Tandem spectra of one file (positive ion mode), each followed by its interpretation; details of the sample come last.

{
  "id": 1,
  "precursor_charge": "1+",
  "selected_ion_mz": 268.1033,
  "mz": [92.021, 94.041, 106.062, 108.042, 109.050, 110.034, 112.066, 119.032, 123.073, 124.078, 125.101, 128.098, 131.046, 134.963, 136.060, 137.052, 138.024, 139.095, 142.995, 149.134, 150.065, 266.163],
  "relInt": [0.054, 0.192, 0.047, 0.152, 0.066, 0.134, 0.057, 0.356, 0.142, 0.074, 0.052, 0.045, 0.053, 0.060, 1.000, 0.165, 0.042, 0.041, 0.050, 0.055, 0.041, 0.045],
  "ann": ["", "C4H4N3+", "", "", "", "C4H4N3O+", "", "", "", "", "", "", "C4H7N2O3+", "", "", "", "", "", "", "", "C7H8N3O+", ""]
}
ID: Likely formula C10H13N5O4 ([M+H]+, ion C10H14N5O4+). Likely class: Purine nucleosides. RT 2.7 min.
Chance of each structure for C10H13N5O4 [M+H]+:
- Adenosine, Nc1ncnc2c1ncn2C1OC(CO)C(O)C1O (25%)
- 2-(hydroxymethyl)-5-(2-imino-1H-purin-9-yl)oxolane-3,4-diol, N=c1nc2c(c[nH]1)ncn2C1OC(CO)C(O)C1O (5%)
- 2-(6-aminopurin-9-yl)-5-(hydroxymethyl)oxolane-2,4-diol, Nc1ncnc2c1ncn2C1(O)CC(O)C(CO)O1 (4%)
- 2-(6-aminopurin-9-yl)oxane-3,4,5-triol, Nc1ncnc2c1ncn2C1OCC(O)C(O)C1O (3%)
- not listed (63%)

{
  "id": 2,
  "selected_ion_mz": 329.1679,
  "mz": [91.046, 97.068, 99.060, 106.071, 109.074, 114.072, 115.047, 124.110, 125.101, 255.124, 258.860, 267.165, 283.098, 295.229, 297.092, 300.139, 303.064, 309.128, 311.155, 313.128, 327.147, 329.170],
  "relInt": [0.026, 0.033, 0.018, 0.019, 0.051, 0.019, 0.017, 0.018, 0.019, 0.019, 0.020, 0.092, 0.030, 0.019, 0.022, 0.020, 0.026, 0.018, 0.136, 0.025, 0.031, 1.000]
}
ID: No annotation. RT 4.0 min.

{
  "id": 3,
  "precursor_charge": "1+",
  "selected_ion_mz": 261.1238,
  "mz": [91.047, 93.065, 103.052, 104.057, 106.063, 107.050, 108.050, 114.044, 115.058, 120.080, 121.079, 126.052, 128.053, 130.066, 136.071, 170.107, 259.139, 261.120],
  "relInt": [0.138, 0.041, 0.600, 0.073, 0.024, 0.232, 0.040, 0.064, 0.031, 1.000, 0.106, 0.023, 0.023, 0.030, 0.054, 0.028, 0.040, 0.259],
  "ann": ["", "C2H9N2O2+", "C3H7N2O2+", "", "", "C7H7O+", "", "", "", "C8H10N+", "", "", "", "", "", "", "", "precursor"]
}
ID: Tentative composition C14H17N2O3+. RT 6.7 min.

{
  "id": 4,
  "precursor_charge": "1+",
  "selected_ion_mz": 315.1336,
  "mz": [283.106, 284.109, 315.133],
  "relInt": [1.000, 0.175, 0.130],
  "ann": ["C16H15N2O3+ (CH4O lost)", "", "precursor"]
}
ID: Likely formula C17H18N2O4 ([M+H]+, ion C17H19N2O4+). Likely class: Harmala alkaloids. RT 7.4 min.
Chance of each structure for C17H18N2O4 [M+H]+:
- DMCM, CCc1c(C(=O)OC)ncc2[nH]c3cc(OC)c(OC)cc3c12 (30%)
- COC(=O)c1nn(-c2ccc(OC)cc2)c2c1C(=O)CCCC2 (3%)
- COC(=O)c1c(C)nc(C)c(C(=O)OC)c1-c1ccc(N)cc1 (3%)
- CCOC(=O)c1ncc2[nH]c3cccc(CO)c3c2c1COC (3%)
- not listed (61%)

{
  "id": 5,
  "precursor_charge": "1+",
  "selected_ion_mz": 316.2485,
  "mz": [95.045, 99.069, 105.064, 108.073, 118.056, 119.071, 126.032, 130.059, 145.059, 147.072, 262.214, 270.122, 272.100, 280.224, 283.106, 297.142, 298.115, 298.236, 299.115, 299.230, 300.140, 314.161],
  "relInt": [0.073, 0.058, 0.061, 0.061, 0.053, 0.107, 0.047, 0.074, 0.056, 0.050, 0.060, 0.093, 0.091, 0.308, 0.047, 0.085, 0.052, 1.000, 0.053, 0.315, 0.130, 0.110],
  "ann": ["", "", "", "", "", "C5H11O3+", "", "", "", "", "C17H28NO+ (3 H2O lost)", "", "", "C17H30NO2+ (2 H2O lost)", "", "", "", "C17H32NO3+ (H2O lost)", "", "", "", ""]
}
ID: Composition C17H34NO4+; not identified further. RT 8.6 min.

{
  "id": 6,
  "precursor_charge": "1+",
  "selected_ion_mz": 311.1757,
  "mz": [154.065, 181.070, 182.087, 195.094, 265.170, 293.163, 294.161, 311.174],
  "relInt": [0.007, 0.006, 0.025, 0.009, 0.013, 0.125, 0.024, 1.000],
  "ann": ["C11H8N+", "", "", "", "C18H21N2+ (CH2O2 lost)", "C19H21N2O+ (H2O lost)", "", "precursor"]
}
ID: Likely formula C19H22N2O2 ([M+H]+, ion C19H23N2O2+). RT 10.4 min.
Chance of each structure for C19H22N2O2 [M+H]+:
- O=C(O)CCCCCCCc1nccc2c1[nH]c1ccccc12 (in silico) (17%)
- 9-cyclopenta[f]indazol-3-ylnonanoic acid, O=C(O)CCCCCCCCC1=NN=c2cc3c(cc21)=CC=C3 (12%)
- not listed (71%)

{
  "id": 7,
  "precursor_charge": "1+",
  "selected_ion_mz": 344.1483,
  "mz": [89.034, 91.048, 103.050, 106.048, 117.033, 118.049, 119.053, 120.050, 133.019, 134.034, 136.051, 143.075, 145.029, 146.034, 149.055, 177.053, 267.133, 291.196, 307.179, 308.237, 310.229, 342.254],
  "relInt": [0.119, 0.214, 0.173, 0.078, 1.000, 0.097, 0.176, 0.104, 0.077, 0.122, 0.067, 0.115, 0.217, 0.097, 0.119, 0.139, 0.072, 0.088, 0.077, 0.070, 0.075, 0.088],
  "ann": ["", "", "", "C3H8NO3+", "C8H5O+", "C4H8NO3+", "", "", "", "", "", "", "C9H5O2+", "", "", "C10H9O3+", "", "", "", "", "", ""]
}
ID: Composition C19H22NO5+; not identified further. Likely class: Cinnamic acids and derivatives. RT 11.6 min.

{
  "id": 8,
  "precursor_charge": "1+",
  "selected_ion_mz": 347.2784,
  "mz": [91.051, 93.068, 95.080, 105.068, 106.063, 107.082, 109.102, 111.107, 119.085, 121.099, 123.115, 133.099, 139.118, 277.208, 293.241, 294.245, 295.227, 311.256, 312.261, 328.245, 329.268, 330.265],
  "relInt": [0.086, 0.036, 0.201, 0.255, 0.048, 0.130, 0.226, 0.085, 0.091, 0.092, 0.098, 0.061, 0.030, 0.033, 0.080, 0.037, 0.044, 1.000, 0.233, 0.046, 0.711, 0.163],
  "ann": ["", "", "", "C8H9+", "", "", "C8H13+", "", "C9H11+", "C9H13+", "C9H15+", "C10H13+", "", "", "", "", "C18H31O3+ (CH8O2 lost)", "C19H35O3+ (2 H2O lost)", "", "", "C19H37O4+ (H2O lost)", ""]
}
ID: Tentative composition C19H39O5+. RT 15.5 min.

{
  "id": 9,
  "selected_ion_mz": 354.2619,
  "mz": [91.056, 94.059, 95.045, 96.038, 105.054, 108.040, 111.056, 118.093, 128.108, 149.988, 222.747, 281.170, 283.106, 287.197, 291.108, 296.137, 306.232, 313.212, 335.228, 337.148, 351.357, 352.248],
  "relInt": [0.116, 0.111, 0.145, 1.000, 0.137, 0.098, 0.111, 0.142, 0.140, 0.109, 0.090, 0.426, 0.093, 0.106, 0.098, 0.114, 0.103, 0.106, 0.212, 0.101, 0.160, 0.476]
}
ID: No annotation. RT 15.7 min.

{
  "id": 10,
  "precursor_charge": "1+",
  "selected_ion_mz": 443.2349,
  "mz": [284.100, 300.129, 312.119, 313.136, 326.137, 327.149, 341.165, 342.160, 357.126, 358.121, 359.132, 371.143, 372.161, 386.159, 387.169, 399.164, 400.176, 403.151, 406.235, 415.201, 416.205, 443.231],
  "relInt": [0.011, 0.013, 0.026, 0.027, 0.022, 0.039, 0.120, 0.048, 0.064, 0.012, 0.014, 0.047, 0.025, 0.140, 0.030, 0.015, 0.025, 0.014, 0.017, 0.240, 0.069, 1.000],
  "ann": ["", "", "", "", "", "C22H19N2O+", "C23H21N2O+", "", "", "", "", "", "", "", "C24H23N2O3+ (C4H8 lost)", "", "", "", "", "C26H27N2O3+ (C2H4 lost)", "", "precursor"]
}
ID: Formula C28H30N2O3, ion [M+H]+. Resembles Rhodamine 6g (CCN=c1cc2oc3cc(NCC)c(C)cc3c(-c3ccccc3C(=O)OCC)c-2cc1C) but not peak for peak; possibly an isomer. (Organoheterocyclic compounds / Benzopyrans). RT 16.5 min.

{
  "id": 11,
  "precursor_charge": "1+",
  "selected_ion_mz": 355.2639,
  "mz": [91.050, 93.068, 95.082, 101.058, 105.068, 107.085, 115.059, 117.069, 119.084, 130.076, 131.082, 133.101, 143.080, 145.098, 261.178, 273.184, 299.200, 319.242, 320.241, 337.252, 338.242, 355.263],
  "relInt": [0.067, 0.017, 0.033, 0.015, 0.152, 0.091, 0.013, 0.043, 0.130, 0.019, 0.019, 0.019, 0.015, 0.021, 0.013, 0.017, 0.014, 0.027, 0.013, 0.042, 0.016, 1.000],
  "ann": ["", "C7H9+", "", "C5H9O2+", "C8H9+", "C8H11+", "", "C9H9+", "C9H11+", "", "", "C10H13+", "", "", "", "C18H25O2+ (C6H10 lost)", "C20H27O2+ (C4H8 lost)", "C24H31+ (2 H2O lost)", "", "C24H33O+ (H2O lost)", "", "precursor"]
}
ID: Tentative composition C24H35O2+. RT 16.5 min.

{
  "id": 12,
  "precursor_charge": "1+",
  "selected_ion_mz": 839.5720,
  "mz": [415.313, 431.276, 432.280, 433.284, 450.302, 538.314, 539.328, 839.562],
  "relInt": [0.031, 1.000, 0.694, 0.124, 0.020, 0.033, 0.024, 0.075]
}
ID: Composition C48H80NaO10+; not identified further. Likely class: Steroids and steroid derivatives. RT 16.7 min.
Chance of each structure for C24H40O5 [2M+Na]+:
- cholic acid, CC(CCC(=O)O)C1CCC2C3C(O)CC4CC(O)CCC4(C)C3CC(O)C12C (30%)
- Muricholic acid, CC(CCC(=O)O)C1CCC2C3C(O)C(O)C4CC(O)CCC4(C)C3CCC12C (7%)
- not listed (63%)

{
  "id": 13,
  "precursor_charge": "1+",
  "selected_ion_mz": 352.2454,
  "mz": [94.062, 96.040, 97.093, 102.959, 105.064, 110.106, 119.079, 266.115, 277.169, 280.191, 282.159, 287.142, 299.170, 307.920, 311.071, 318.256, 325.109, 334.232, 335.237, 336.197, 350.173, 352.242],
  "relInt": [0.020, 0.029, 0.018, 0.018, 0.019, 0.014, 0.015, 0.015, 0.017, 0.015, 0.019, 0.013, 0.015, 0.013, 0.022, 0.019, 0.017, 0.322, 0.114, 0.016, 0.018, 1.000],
  "ann": ["C4H9NNa+", "C3H7NNaO+", "", "", "", "", "", "", "", "", "", "", "", "", "", "", "", "C18H33NNaO3+ (H2O lost)", "", "", "", "precursor"]
}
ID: Composition C18H35NNaO4+; not identified further. This ion alone may not settle the call. RT 17.6 min.

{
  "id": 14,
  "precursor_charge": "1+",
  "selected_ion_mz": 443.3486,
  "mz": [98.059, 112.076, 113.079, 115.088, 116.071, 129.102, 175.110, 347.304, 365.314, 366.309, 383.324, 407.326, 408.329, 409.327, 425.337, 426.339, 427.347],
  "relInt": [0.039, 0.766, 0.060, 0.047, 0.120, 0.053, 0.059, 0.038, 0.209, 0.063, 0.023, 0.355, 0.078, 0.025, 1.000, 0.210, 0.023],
  "ann": ["", "C6H10NO+", "", "C5H11N2O+", "C5H10NO2+", "C6H13N2O+", "C12H15O+", "", "C22H41N2O2+ (C2H6O3 lost)", "", "", "C24H43N2O3+ (2 H2O lost)", "", "", "C24H45N2O4+ (H2O lost)", "", ""]
}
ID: Likely formula C24H46N2O5 ([M+H]+, ion C24H47N2O5+). RT 17.9 min.

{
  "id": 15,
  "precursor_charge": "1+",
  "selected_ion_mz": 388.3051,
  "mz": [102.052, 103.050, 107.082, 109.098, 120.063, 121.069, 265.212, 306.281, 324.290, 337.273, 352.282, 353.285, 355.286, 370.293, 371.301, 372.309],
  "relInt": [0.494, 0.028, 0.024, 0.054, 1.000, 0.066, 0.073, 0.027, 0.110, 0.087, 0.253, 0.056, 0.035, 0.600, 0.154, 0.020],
  "ann": ["", "", "", "", "C4H10NO3+", "", "", "", "C20H38NO2+ (CH2O2 + H2O lost)", "", "C21H38NO3+ (2 H2O lost)", "", "", "C21H40NO4+ (H2O lost)", "", ""]
}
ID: Likely formula C21H41NO5 ([M+H]+, ion C21H42NO5+). Likely class: Carboxylic acids and derivatives. RT 19.0 min.

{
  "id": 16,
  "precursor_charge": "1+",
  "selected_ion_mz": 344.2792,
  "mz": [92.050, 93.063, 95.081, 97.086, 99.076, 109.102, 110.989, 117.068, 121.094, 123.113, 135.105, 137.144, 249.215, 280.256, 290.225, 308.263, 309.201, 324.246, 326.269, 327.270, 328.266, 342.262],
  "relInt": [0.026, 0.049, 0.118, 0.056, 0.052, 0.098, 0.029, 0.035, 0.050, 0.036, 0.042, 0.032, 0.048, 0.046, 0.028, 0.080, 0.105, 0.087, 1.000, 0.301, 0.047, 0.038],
  "ann": ["", "", "", "", "", "C8H13+", "", "", "", "", "", "", "", "", "", "", "", "", "C19H36NO3+ (H2O lost)", "", "", ""]
}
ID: Composition C19H38NO4+; not identified further. RT 19.1 min.

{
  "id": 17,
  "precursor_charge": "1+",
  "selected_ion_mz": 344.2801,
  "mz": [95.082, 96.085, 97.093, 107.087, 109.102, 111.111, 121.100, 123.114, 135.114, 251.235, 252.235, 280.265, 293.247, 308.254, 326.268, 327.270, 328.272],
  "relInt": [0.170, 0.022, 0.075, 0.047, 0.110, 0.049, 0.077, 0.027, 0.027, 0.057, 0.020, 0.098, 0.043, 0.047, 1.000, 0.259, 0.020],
  "ann": ["", "", "", "", "C8H13+", "", "C9H13+", "", "", "C17H31O+ (C2H7NO3 lost)", "", "C18H34NO+ (CH2O2 + H2O lost)", "", "C19H34NO2+ (2 H2O lost)", "C19H36NO3+ (H2O lost)", "", ""]
}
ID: Composition C19H38NO4+; not identified further. Likely class: Carboxylic acids and derivatives. RT 19.4 min.

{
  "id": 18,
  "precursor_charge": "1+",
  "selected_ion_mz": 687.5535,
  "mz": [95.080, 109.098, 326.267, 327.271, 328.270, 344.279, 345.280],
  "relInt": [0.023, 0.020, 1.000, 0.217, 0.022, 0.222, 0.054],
  "ann": ["", "", "C19H36NO3+", "", "", "C19H38NO4+", ""]
}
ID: Composition C38H75N2O8+; not identified further. Likely class: Carboxylic acids and derivatives. This ion alone may not settle the call. RT 19.4 min.

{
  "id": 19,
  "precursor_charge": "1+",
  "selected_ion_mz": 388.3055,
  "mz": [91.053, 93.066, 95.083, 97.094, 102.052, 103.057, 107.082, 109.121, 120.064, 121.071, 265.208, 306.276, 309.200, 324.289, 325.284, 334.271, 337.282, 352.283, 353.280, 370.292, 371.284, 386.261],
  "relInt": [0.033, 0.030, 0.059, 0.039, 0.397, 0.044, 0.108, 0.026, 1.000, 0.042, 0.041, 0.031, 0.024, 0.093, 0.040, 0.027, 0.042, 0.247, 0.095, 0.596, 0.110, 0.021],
  "ann": ["", "", "", "", "", "", "", "", "C4H10NO3+", "", "", "", "", "C20H38NO2+ (CH2O2 + H2O lost)", "", "", "", "C21H38NO3+ (2 H2O lost)", "", "C21H40NO4+ (H2O lost)", "", ""]
}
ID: Likely formula C21H41NO5 ([M+H]+, ion C21H42NO5+). Likely class: Carboxylic acids and derivatives. RT 19.6 min.

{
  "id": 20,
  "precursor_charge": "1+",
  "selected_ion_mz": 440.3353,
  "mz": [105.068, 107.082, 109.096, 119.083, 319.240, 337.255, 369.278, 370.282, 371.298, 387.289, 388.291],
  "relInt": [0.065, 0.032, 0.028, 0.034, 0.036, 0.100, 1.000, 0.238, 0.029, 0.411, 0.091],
  "ann": ["C8H9+", "", "", "", "", "C24H33O+", "C25H37O2+ (H9NO3 lost)", "", "", "C25H39O3+ (2 H2O + NH3 lost)", ""]
}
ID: Composition C25H46NO5+; not identified further. Likely class: Steroids and steroid derivatives. RT 20.4 min.

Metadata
Source: Bacteria (unidentified marine isolate)
Instrument: micrOTOF-Q II
Material: bacterial culture extract
Insecticidal activity class: C
Extract: ethyl acetate
Medium: A1 liquid medium
Method: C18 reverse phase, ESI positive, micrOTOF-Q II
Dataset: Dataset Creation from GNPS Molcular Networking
